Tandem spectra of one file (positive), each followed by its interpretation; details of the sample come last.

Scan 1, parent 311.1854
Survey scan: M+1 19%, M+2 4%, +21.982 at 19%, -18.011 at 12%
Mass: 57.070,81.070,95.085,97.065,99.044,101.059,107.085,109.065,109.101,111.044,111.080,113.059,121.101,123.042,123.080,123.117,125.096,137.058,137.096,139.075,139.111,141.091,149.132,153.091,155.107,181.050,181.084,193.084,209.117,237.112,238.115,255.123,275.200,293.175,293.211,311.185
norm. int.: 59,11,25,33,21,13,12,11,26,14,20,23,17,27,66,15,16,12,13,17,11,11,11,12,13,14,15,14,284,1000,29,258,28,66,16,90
C17H27O5+; most likely C17H26O5 as [M+H]+. No structure assigned. Confidence 0.79. Eluted at 13.2 min. Energy setting: 20.
Annotated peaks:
  57.070: C4H9+
  123.080: C8H11O+ loss of C9H16O4
  209.117: C12H17O3+ loss of C5H10O2
  237.112: C13H17O4+ loss of C4H10O
  255.123: C13H19O5+ loss of C4H8
  293.175: C17H25O4+ loss of H2O
  311.185: C17H27O5+ (precursor)

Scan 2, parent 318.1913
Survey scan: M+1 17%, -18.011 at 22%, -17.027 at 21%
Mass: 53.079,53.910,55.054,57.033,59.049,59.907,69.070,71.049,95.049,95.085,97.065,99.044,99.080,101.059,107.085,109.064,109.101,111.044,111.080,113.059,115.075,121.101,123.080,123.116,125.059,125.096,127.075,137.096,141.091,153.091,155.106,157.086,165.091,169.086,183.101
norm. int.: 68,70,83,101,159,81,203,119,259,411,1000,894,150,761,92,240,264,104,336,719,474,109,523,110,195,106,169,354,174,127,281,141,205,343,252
The ion is C15H28NO6+. Confidence 0.97. Eluted at 12.9 min. Energy setting: 20.
Annotated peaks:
  55.054: C4H7+
  57.033: C3H5O+
  59.049: C3H7O+
  69.070: C5H9+
  71.049: C4H7O+
  95.049: C6H7O+
  95.085: C7H11+
  97.065: C6H9O+
  99.044: C5H7O2+
  99.080: C6H11O+
  101.059: C5H9O2+
  107.085: C8H11+
  109.064: C7H9O+
  109.101: C8H13+
  111.044: C6H7O2+
  111.080: C7H11O+
  113.059: C6H9O2+
  115.075: C6H11O2+
  121.101: C9H13+ loss of C6H15NO6
  123.080: C8H11O+ loss of C7H17NO5
  123.116: C9H15+ loss of C6H13NO6
  125.059: C7H9O2+ loss of C8H19NO4
  125.096: C8H13O+ loss of C7H15NO5
  127.075: C7H11O2+ loss of C8H17NO4
  137.096: C9H13O+ loss of C6H15NO5
  141.091: C8H13O2+ loss of C7H15NO4
  153.091: C9H13O2+ loss of C6H15NO4
  155.106: C9H15O2+ loss of C6H13NO4
  157.086: C8H13O3+ loss of C7H15NO3
  165.091: C10H13O2+ loss of C5H15NO4
  169.086: C9H13O3+ loss of C6H15NO3
  183.101: C10H15O3+ loss of C5H13NO3

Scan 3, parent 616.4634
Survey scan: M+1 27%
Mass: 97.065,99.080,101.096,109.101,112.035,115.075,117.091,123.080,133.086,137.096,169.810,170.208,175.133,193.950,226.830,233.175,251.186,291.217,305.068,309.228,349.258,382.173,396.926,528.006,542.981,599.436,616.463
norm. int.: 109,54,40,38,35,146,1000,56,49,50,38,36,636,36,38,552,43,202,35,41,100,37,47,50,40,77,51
PPG (10), CC(O)COC(C)COC(C)COC(C)COC(C)COC(C)COC(C)COC(C)COC(C)COC(C)CO or a close isomer (C30H62O11, [M+NH4]+). Class: Organooxygen compounds. Confidence 0.92. Eluted at 13.4 min. Energy setting: 20.
Structure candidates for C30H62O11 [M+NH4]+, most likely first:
  0.47 PPG (10), CC(O)COC(C)COC(C)COC(C)COC(C)COC(C)COC(C)COC(C)COC(C)COC(C)CO
  0.10 CC(O)COC(C)COC(C)COC(C)COC(C)COCC(C)OCC(C)OCC(C)OCC(C)OCC(C)O
  0.43 none of these
Annotated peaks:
  97.065: C6H9O+
  99.080: C6H11O+
  115.075: C6H11O2+
  117.091: C6H13O2+
  123.080: C8H11O+
  133.086: C6H13O3+
  137.096: C9H13O+
  175.133: C9H19O3+
  233.175: C12H25O4+
  291.217: C15H31O5+
  599.436: C30H63O11+ loss of NH3
  616.463: C30H66NO11+ (precursor)

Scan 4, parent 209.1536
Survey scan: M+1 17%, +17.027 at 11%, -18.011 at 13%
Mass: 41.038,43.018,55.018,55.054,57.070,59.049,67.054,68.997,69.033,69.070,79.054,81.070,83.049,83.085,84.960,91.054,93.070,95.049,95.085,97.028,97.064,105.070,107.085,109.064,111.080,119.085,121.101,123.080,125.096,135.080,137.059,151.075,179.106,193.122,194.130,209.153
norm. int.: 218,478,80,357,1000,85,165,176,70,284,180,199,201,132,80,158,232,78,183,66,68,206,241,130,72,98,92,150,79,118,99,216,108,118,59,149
C13H21O2+; most likely C13H20O2 as [M+H]+. No structure assigned. Confidence 0.87. Eluted at 13.1 min. Energy setting: 45.
Annotated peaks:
  41.038: C3H5+ loss of C10H16O2
  43.018: C2H3O+ loss of C11H18O
  55.018: C3H3O+ loss of C10H18O
  55.054: C4H7+ loss of C9H14O2
  57.070: C4H9+ loss of C9H12O2
  59.049: C3H7O+ loss of C10H14O
  67.054: C5H7+ loss of C8H14O2
  68.997: C3HO2+ loss of C10H20
  69.033: C4H5O+ loss of C9H16O
  69.070: C5H9+ loss of C8H12O2
  79.054: C6H7+ loss of C7H14O2
  81.070: C6H9+ loss of C7H12O2
  83.049: C5H7O+ loss of C8H14O
  83.085: C6H11+ loss of C7H10O2
  91.054: C7H7+ loss of C6H14O2
  93.070: C7H9+ loss of C6H12O2
  95.049: C6H7O+ loss of C7H14O
  95.085: C7H11+ loss of C6H10O2
  97.028: C5H5O2+ loss of C8H16
  97.064: C6H9O+ loss of C7H12O
  105.070: C8H9+ loss of C5H12O2
  107.085: C8H11+ loss of C5H10O2
  109.064: C7H9O+ loss of C6H12O
  111.080: C7H11O+ loss of C6H10O
  119.085: C9H11+ loss of C4H10O2
  121.101: C9H13+ loss of C4H8O2
  123.080: C8H11O+ loss of C5H10O
  125.096: C8H13O+ loss of C5H8O
  135.080: C9H11O+ loss of C4H10O
  137.059: C8H9O2+ loss of C5H12
  151.075: C9H11O2+ loss of C4H10
  179.106: C11H15O2+ loss of C2H6
  193.122: C12H17O2+ loss of CH4
  209.153: C13H21O2+ (precursor)

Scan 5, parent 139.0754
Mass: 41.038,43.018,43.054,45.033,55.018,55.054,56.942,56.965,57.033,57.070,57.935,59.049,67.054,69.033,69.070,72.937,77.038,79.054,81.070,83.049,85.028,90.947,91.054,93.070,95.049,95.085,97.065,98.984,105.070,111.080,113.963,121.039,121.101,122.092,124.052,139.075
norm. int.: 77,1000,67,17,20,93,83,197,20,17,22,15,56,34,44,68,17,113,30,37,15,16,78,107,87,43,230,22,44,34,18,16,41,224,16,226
C8H11O2+; most likely C8H10O2 as [M+H]+. No structure assigned. Confidence 0.92. Eluted at 13.0 min. Energy setting: 35.
Structure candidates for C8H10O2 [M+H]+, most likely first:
  0.36 3-Acetyl-2,5-dimethylfuran, CC(=O)c1cc(C)oc1C
  0.04 2-Acetyl-3,5-dimethylfuran, CC(=O)c1oc(C)cc1C
  0.03 1-(4-methylfuran-2-yl)propan-2-one, CC(=O)Cc1cc(C)co1
  0.57 none of these
Annotated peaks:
  41.038: C3H5+ loss of C5H6O2
  43.018: C2H3O+ loss of C6H8O
  43.054: C3H7+ loss of C5H4O2
  55.054: C4H7+ loss of C4H4O2
  67.054: C5H7+ loss of C3H4O2
  69.070: C5H9+ loss of C3H2O2
  79.054: C6H7+ loss of C2H4O2
  91.054: C7H7+ loss of CH4O2
  93.070: C7H9+ loss of CH2O2
  95.049: C6H7O+ loss of C2H4O
  95.085: C7H11+ loss of CO2
  97.065: C6H9O+ loss of C2H2O
  139.075: C8H11O2+ (precursor)

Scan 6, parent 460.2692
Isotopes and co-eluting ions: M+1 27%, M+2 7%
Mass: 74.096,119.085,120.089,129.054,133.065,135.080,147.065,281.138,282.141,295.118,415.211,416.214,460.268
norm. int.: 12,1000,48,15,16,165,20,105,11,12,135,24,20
Precursor ion composition C26H38NO6+; no structure assigned. Eluted at 13.5 min. Energy setting: 20.
Annotated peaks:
  119.085: C9H11+
  135.080: C9H11O+
  281.138: C15H21O5+ loss of C11H17NO
  415.211: C24H31O6+ loss of C2H7N
  460.268: C26H38NO6+ (precursor)

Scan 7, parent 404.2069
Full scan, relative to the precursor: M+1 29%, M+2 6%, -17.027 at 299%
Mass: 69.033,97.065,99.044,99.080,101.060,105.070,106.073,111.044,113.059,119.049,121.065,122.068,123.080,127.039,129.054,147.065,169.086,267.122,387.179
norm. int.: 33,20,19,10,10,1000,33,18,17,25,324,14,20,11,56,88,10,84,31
C22H30NO6+; most likely C22H26O6 as [M+NH4]+. No structure assigned. Confidence 0.95. Eluted at 13.0 min. Energy setting: 20.
Structure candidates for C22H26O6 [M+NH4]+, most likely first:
  0.47 Cc1ccc(C2OC3COC(c4ccc(C)cc4)OC3C(C(O)CO)O2)cc1
  0.09 Cc1ccc(C2OCC(C(O)C(O)C3COC(c4ccc(C)cc4)O3)O2)cc1
  0.04 Cc1ccccc1C1OC2COC(c3ccccc3C)OC2C(C(O)CO)O1
  0.03 Cc1ccc(C2OCC(C3OC(c4ccc(C)cc4)OC3C(O)CO)O2)cc1
  0.37 none of these
Annotated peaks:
  105.070: C8H9+
  121.065: C8H9O+
  129.054: C6H9O3+
  147.065: C6H11O4+
  267.122: C14H19O5+ loss of C8H11NO

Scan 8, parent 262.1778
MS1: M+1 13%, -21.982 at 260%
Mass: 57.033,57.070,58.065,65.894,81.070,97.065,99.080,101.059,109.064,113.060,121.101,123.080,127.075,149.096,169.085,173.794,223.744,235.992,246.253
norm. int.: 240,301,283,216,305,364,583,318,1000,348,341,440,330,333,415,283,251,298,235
The ion is C14H25NNaO2+. Another ion of the same compound would help confirm this. Confidence 0.97. Eluted at 12.9 min. Energy setting: 35.
Annotated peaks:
  57.033: C3H5O+
  57.070: C4H9+
  58.065: C3H8N+
  81.070: C6H9+ loss of C8H16NNaO2
  97.065: C6H9O+ loss of C8H16NNaO
  99.080: C6H11O+ loss of C8H14NNaO
  101.059: C5H9O2+ loss of C9H16NNa
  109.064: C7H9O+ loss of C7H16NNaO
  113.060: C6H9O2+ loss of C8H16NNa
  121.101: C9H13+ loss of C5H12NNaO2
  123.080: C8H11O+ loss of C6H14NNaO
  127.075: C7H11O2+ loss of C7H14NNa
  149.096: C10H13O+ loss of C4H12NNaO

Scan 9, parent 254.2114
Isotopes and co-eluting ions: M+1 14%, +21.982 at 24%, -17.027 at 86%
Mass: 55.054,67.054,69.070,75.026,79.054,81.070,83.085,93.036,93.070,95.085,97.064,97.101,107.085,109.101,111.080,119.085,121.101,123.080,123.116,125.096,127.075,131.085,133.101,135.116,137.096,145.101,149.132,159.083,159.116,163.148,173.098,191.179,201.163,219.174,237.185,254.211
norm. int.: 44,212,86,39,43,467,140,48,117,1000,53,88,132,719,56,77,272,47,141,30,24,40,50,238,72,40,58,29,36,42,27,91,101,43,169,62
The ion is C15H28NO2+. Confidence 1.00. Eluted at 13.2 min. Energy setting: 20.
Annotated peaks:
  55.054: C4H7+ loss of C11H21NO2
  67.054: C5H7+ loss of C10H21NO2
  69.070: C5H9+ loss of C10H19NO2
  79.054: C6H7+ loss of C9H21NO2
  81.070: C6H9+ loss of C9H19NO2
  83.085: C6H11+ loss of C9H17NO2
  93.070: C7H9+ loss of C8H19NO2
  95.085: C7H11+ loss of C8H17NO2
  97.064: C6H9O+ loss of C9H19NO
  97.101: C7H13+ loss of C8H15NO2
  107.085: C8H11+ loss of C7H17NO2
  109.101: C8H13+ loss of C7H15NO2
  111.080: C7H11O+ loss of C8H17NO
  119.085: C9H11+ loss of C6H17NO2
  121.101: C9H13+ loss of C6H15NO2
  123.080: C8H11O+ loss of C7H17NO
  123.116: C9H15+ loss of C6H13NO2
  133.101: C10H13+ loss of C5H15NO2
  135.116: C10H15+ loss of C5H13NO2
  137.096: C9H13O+ loss of C6H15NO
  149.132: C11H17+ loss of C4H11NO2
  163.148: C12H19+ loss of C3H9NO2
  191.179: C14H23+ loss of CH5NO2
  201.163: C15H21+ loss of 2 H2O + NH3
  219.174: C15H23O+ loss of H2O + NH3
  237.185: C15H25O2+ loss of NH3
  254.211: C15H28NO2+ (precursor)

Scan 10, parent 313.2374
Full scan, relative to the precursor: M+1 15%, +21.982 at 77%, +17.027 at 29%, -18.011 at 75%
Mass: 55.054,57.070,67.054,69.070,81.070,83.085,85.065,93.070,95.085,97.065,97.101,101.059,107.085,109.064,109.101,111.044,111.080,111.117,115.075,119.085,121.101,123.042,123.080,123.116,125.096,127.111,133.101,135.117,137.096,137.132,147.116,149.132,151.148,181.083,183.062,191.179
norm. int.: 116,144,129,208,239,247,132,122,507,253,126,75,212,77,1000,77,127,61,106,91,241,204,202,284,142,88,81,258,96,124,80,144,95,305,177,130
The ion is C18H33O4+. Confidence 1.00. Eluted at 13.5 min. Energy setting: 35.
Annotated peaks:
  55.054: C4H7+
  57.070: C4H9+
  67.054: C5H7+
  69.070: C5H9+
  81.070: C6H9+
  83.085: C6H11+
  85.065: C5H9O+
  93.070: C7H9+
  95.085: C7H11+
  97.065: C6H9O+
  97.101: C7H13+
  101.059: C5H9O2+
  107.085: C8H11+
  109.064: C7H9O+
  109.101: C8H13+
  111.044: C6H7O2+
  111.080: C7H11O+
  111.117: C8H15+
  115.075: C6H11O2+ loss of C12H22O2
  119.085: C9H11+ loss of C9H22O4
  121.101: C9H13+ loss of C9H20O4
  123.080: C8H11O+ loss of C10H22O3
  123.116: C9H15+ loss of C9H18O4
  125.096: C8H13O+ loss of C10H20O3
  127.111: C8H15O+ loss of C10H18O3
  133.101: C10H13+ loss of C8H20O4
  135.117: C10H15+ loss of C8H18O4
  137.096: C9H13O+ loss of C9H20O3
  137.132: C10H17+ loss of C8H16O4
  147.116: C11H15+ loss of C7H18O4
  149.132: C11H17+ loss of C7H16O4
  151.148: C11H19+ loss of C7H14O4
  191.179: C14H23+ loss of C4H10O4

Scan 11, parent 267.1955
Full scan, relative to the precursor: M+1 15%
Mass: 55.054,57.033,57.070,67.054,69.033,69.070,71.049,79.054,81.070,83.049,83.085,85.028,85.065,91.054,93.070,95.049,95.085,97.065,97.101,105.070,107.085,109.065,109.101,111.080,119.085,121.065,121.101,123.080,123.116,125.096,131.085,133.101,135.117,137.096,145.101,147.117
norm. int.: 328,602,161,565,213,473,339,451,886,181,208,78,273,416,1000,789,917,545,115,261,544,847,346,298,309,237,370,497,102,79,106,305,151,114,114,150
The ion is C16H27O3+. Confidence 1.00. Eluted at 13.1 min. Energy setting: 35.
Annotated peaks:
  55.054: C4H7+
  57.033: C3H5O+
  57.070: C4H9+
  67.054: C5H7+
  69.033: C4H5O+ loss of C12H22O2
  69.070: C5H9+ loss of C11H18O3
  71.049: C4H7O+ loss of C12H20O2
  79.054: C6H7+ loss of C10H20O3
  81.070: C6H9+ loss of C10H18O3
  83.049: C5H7O+ loss of C11H20O2
  83.085: C6H11+ loss of C10H16O3
  85.028: C4H5O2+ loss of C12H22O
  85.065: C5H9O+ loss of C11H18O2
  91.054: C7H7+ loss of C9H20O3
  93.070: C7H9+ loss of C9H18O3
  95.049: C6H7O+ loss of C10H20O2
  95.085: C7H11+ loss of C9H16O3
  97.065: C6H9O+ loss of C10H18O2
  97.101: C7H13+ loss of C9H14O3
  105.070: C8H9+ loss of C8H18O3
  107.085: C8H11+ loss of C8H16O3
  109.065: C7H9O+ loss of C9H18O2
  109.101: C8H13+ loss of C8H14O3
  111.080: C7H11O+ loss of C9H16O2
  119.085: C9H11+ loss of C7H16O3
  121.065: C8H9O+ loss of C8H18O2
  121.101: C9H13+ loss of C7H14O3
  123.080: C8H11O+ loss of C8H16O2
  123.116: C9H15+ loss of C7H12O3
  125.096: C8H13O+ loss of C8H14O2
  131.085: C10H11+ loss of C6H16O3
  133.101: C10H13+ loss of C6H14O3
  135.117: C10H15+ loss of C6H12O3
  137.096: C9H13O+ loss of C7H14O2
  145.101: C11H13+ loss of C5H14O3
  147.117: C11H15+ loss of C5H12O3

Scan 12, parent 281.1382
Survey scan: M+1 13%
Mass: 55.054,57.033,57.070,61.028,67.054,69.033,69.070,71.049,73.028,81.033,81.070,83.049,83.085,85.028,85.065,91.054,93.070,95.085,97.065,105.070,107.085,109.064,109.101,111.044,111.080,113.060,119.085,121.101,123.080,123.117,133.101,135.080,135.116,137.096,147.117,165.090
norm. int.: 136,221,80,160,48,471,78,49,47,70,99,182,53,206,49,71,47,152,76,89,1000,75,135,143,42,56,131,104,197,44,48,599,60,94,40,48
The ion is C15H21O5+. Confidence 1.00. Eluted at 13.5 min. Energy setting: 35.
Structure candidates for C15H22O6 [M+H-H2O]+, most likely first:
  0.27 Cc1ccc(C2OC(CO)C(O)C(C(O)CO)O2)cc1C
  0.09 Cc1ccc(C2OCC(O)C(C(O)C(O)CO)O2)cc1C
  0.07 Cc1ccc(C2OCC(O)C(C(O)C(O)CO)O2)c(C)c1
  0.57 none of these
Annotated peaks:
  55.054: C4H7+
  57.033: C3H5O+
  57.070: C4H9+
  61.028: C2H5O2+
  67.054: C5H7+
  69.033: C4H5O+
  69.070: C5H9+
  71.049: C4H7O+
  73.028: C3H5O2+
  81.033: C5H5O+
  81.070: C6H9+
  83.049: C5H7O+ loss of C10H14O4
  83.085: C6H11+ loss of C9H10O5
  85.028: C4H5O2+ loss of C11H16O3
  85.065: C5H9O+ loss of C10H12O4
  91.054: C7H7+ loss of C8H14O5
  93.070: C7H9+ loss of C8H12O5
  95.085: C7H11+ loss of C8H10O5
  97.065: C6H9O+ loss of C9H12O4
  105.070: C8H9+ loss of C7H12O5
  107.085: C8H11+ loss of C7H10O5
  109.064: C7H9O+ loss of C8H12O4
  109.101: C8H13+ loss of C7H8O5
  111.044: C6H7O2+ loss of C9H14O3
  111.080: C7H11O+ loss of C8H10O4
  113.060: C6H9O2+ loss of C9H12O3
  119.085: C9H11+ loss of C6H10O5
  121.101: C9H13+ loss of C6H8O5
  123.080: C8H11O+ loss of C7H10O4
  123.117: C9H15+ loss of C6H6O5
  133.101: C10H13+ loss of C5H8O5
  135.080: C9H11O+ loss of C6H10O4
  135.116: C10H15+ loss of C5H6O5
  137.096: C9H13O+ loss of C6H8O4
  165.090: C10H13O2+ loss of C5H8O3

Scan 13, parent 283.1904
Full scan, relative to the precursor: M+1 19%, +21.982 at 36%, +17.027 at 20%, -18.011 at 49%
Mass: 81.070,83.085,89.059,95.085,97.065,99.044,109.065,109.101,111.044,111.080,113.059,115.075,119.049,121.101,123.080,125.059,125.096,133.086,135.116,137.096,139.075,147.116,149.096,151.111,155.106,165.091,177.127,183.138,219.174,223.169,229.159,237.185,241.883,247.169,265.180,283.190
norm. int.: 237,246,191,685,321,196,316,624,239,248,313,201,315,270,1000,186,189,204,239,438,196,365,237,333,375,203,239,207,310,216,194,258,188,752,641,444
C16H27O4+; most likely C16H26O4 as [M+H]+. No structure assigned. Confidence 0.73. Eluted at 13.0 min. Energy setting: 20.
Annotated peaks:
  81.070: C6H9+
  83.085: C6H11+
  95.085: C7H11+ loss of C9H16O4
  97.065: C6H9O+ loss of C10H18O3
  99.044: C5H7O2+ loss of C11H20O2
  109.065: C7H9O+ loss of C9H18O3
  109.101: C8H13+ loss of C8H14O4
  111.044: C6H7O2+ loss of C10H20O2
  111.080: C7H11O+ loss of C9H16O3
  113.059: C6H9O2+ loss of C10H18O2
  115.075: C6H11O2+ loss of C10H16O2
  119.049: C8H7O+ loss of C8H20O3
  121.101: C9H13+ loss of C7H14O4
  123.080: C8H11O+ loss of C8H16O3
  125.059: C7H9O2+ loss of C9H18O2
  125.096: C8H13O+ loss of C8H14O3
  135.116: C10H15+ loss of C6H12O4
  137.096: C9H13O+ loss of C7H14O3
  139.075: C8H11O2+ loss of C8H16O2
  147.116: C11H15+ loss of C5H12O4
  149.096: C10H13O+ loss of C6H14O3
  151.111: C10H15O+ loss of C6H12O3
  155.106: C9H15O2+ loss of C7H12O2
  165.091: C10H13O2+ loss of C6H14O2
  177.127: C12H17O+ loss of C4H10O3
  183.138: C11H19O2+ loss of C5H8O2
  219.174: C15H23O+ loss of CH2O2 + H2O
  223.169: C14H23O2+ loss of C2H4O2
  237.185: C15H25O2+ loss of CH2O2
  247.169: C16H23O2+ loss of 2 H2O
  265.180: C16H25O3+ loss of H2O
  283.190: C16H27O4+ (precursor)

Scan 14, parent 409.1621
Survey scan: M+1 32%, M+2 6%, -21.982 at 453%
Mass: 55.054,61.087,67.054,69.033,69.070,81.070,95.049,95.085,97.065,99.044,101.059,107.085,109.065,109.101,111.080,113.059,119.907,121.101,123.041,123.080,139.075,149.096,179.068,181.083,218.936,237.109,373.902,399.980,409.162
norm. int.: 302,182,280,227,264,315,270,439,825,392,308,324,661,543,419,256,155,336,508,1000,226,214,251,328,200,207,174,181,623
C22H26NaO6+; most likely C22H26O6 as [M+Na]+. No structure assigned. Another ion of the same compound would help confirm this. Confidence 0.91. Eluted at 13.0 min. Energy setting: 45.
Annotated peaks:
  55.054: C4H7+
  67.054: C5H7+
  69.033: C4H5O+
  69.070: C5H9+
  81.070: C6H9+
  95.049: C6H7O+
  95.085: C7H11+
  97.065: C6H9O+
  99.044: C5H7O2+
  101.059: C5H9O2+
  107.085: C8H11+
  109.065: C7H9O+
  109.101: C8H13+
  111.080: C7H11O+
  113.059: C6H9O2+
  121.101: C9H13+
  123.041: C5H8NaO2+
  123.080: C8H11O+
  139.075: C8H11O2+
  149.096: C10H13O+
  179.068: C8H12NaO3+
  181.083: C8H14NaO3+
  237.109: C11H18NaO4+ loss of C11H8O2
  409.162: C22H26NaO6+ (precursor)

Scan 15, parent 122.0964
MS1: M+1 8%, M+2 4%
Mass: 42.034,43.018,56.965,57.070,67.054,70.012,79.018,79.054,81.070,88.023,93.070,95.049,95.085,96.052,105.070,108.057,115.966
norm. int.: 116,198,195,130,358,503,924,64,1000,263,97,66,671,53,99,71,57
The ion is C8H12N+. Confidence 0.99. Eluted at 13.5 min. Energy setting: 20.
Annotated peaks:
  42.034: C2H4N+ loss of C6H8
  57.070: C4H9+ loss of C4H3N
  67.054: C5H7+ loss of C3H5N
  79.054: C6H7+ loss of C2H5N
  81.070: C6H9+ loss of C2H3N
  93.070: C7H9+ loss of CH3N
  95.085: C7H11+ loss of HCN
  105.070: C8H9+ loss of NH3

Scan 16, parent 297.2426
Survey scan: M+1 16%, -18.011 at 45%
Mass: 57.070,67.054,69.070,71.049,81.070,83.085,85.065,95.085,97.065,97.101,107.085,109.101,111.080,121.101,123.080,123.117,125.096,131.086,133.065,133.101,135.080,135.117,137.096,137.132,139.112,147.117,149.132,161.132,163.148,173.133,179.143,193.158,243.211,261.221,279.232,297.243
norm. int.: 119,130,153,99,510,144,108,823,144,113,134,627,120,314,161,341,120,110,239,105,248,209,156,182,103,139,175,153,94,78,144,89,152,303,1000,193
The ion is C18H33O3+. Confidence 1.00. Eluted at 13.5 min. Energy setting: 20.
Annotated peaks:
  57.070: C4H9+
  67.054: C5H7+
  69.070: C5H9+
  71.049: C4H7O+
  81.070: C6H9+
  83.085: C6H11+
  85.065: C5H9O+
  95.085: C7H11+
  97.065: C6H9O+
  97.101: C7H13+
  107.085: C8H11+ loss of C10H22O3
  109.101: C8H13+ loss of C10H20O3
  111.080: C7H11O+ loss of C11H22O2
  121.101: C9H13+ loss of C9H20O3
  123.080: C8H11O+ loss of C10H22O2
  123.117: C9H15+ loss of C9H18O3
  125.096: C8H13O+ loss of C10H20O2
  131.086: C10H11+ loss of C8H22O3
  133.065: C9H9O+ loss of C9H24O2
  133.101: C10H13+ loss of C8H20O3
  135.080: C9H11O+ loss of C9H22O2
  135.117: C10H15+ loss of C8H18O3
  137.096: C9H13O+ loss of C9H20O2
  137.132: C10H17+ loss of C8H16O3
  139.112: C9H15O+ loss of C9H18O2
  147.117: C11H15+ loss of C7H18O3
  149.132: C11H17+ loss of C7H16O3
  161.132: C12H17+ loss of C6H16O3
  163.148: C12H19+ loss of C6H14O3
  179.143: C12H19O+ loss of C6H14O2
  193.158: C13H21O+ loss of C5H12O2
  243.211: C18H27+ loss of 3 H2O
  261.221: C18H29O+ loss of 2 H2O
  279.232: C18H31O2+ loss of H2O
  297.243: C18H33O3+ (precursor)

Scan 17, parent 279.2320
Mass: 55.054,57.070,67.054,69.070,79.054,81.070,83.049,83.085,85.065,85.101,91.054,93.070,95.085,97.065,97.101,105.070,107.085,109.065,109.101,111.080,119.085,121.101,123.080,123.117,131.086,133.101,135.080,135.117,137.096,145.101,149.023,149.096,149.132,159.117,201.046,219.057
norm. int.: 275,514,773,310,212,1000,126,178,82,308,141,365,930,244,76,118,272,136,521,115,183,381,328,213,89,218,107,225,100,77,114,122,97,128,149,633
The ion is C18H31O2+. Confidence 1.00. Eluted at 13.0 min. Energy setting: 35.
Annotated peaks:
  55.054: C4H7+
  57.070: C4H9+
  67.054: C5H7+
  69.070: C5H9+
  79.054: C6H7+
  81.070: C6H9+ loss of C12H22O2
  83.049: C5H7O+ loss of C13H24O
  83.085: C6H11+ loss of C12H20O2
  85.065: C5H9O+ loss of C13H22O
  85.101: C6H13+ loss of C12H18O2
  91.054: C7H7+ loss of C11H24O2
  93.070: C7H9+ loss of C11H22O2
  95.085: C7H11+ loss of C11H20O2
  97.065: C6H9O+ loss of C12H22O
  97.101: C7H13+ loss of C11H18O2
  105.070: C8H9+ loss of C10H22O2
  107.085: C8H11+ loss of C10H20O2
  109.065: C7H9O+ loss of C11H22O
  109.101: C8H13+ loss of C10H18O2
  111.080: C7H11O+ loss of C11H20O
  119.085: C9H11+ loss of C9H20O2
  121.101: C9H13+ loss of C9H18O2
  123.080: C8H11O+ loss of C10H20O
  123.117: C9H15+ loss of C9H16O2
  131.086: C10H11+ loss of C8H20O2
  133.101: C10H13+ loss of C8H18O2
  135.080: C9H11O+ loss of C9H20O
  135.117: C10H15+ loss of C8H16O2
  137.096: C9H13O+ loss of C9H18O
  145.101: C11H13+ loss of C7H18O2
  149.096: C10H13O+ loss of C8H18O
  149.132: C11H17+ loss of C7H14O2

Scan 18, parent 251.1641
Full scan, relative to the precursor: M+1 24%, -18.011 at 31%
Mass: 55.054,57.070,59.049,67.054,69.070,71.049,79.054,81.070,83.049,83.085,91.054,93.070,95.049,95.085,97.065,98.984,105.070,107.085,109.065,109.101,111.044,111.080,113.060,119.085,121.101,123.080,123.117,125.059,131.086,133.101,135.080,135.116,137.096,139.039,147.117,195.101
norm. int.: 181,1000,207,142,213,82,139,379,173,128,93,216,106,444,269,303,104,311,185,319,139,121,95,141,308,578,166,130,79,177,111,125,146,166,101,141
C15H23O3+; most likely C15H22O3 as [M+H]+. No structure assigned. Confidence 0.87. Eluted at 13.6 min. Energy setting: 35.
Structure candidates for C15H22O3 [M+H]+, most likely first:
  0.06 3,5-Di-Tert-Butyl-4-Hydroxybenzoic Acid, CC(C)(C)c1cc(C(=O)O)cc(C(C)(C)C)c1O
  0.05 4,6-ditert-butyl-1,3-benzodioxol-5-ol, CC(C)(C)c1cc2c(c(C(C)(C)C)c1O)OCO2
  0.89 none of these
Annotated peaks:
  55.054: C4H7+ loss of C11H16O3
  57.070: C4H9+ loss of C11H14O3
  59.049: C3H7O+ loss of C12H16O2
  67.054: C5H7+ loss of C10H16O3
  69.070: C5H9+ loss of C10H14O3
  71.049: C4H7O+ loss of C11H16O2
  79.054: C6H7+ loss of C9H16O3
  81.070: C6H9+ loss of C9H14O3
  83.049: C5H7O+ loss of C10H16O2
  83.085: C6H11+ loss of C9H12O3
  91.054: C7H7+ loss of C8H16O3
  93.070: C7H9+ loss of C8H14O3
  95.049: C6H7O+ loss of C9H16O2
  95.085: C7H11+ loss of C8H12O3
  97.065: C6H9O+ loss of C9H14O2
  105.070: C8H9+ loss of C7H14O3
  107.085: C8H11+ loss of C7H12O3
  109.065: C7H9O+ loss of C8H14O2
  109.101: C8H13+ loss of C7H10O3
  111.044: C6H7O2+ loss of C9H16O
  111.080: C7H11O+ loss of C8H12O2
  113.060: C6H9O2+ loss of C9H14O
  119.085: C9H11+ loss of C6H12O3
  121.101: C9H13+ loss of C6H10O3
  123.080: C8H11O+ loss of C7H12O2
  123.117: C9H15+ loss of C6H8O3
  125.059: C7H9O2+ loss of C8H14O
  131.086: C10H11+ loss of C5H12O3
  133.101: C10H13+ loss of C5H10O3
  135.080: C9H11O+ loss of C6H12O2
  135.116: C10H15+ loss of C5H8O3
  137.096: C9H13O+ loss of C6H10O2
  139.039: C7H7O3+ loss of C8H16
  147.117: C11H15+ loss of C4H8O3
  195.101: C11H15O3+ loss of C4H8

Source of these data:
Organism: Homo sapiens
Mass spectrometer: Thermo Orbitrap Fusion Lumos Tribrid
Material: CAR-T cells
Health: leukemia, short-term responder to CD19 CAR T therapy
Method: reversed-phase positive mode
Treatment: untreated control
This injection: outcome: Short term responders
Data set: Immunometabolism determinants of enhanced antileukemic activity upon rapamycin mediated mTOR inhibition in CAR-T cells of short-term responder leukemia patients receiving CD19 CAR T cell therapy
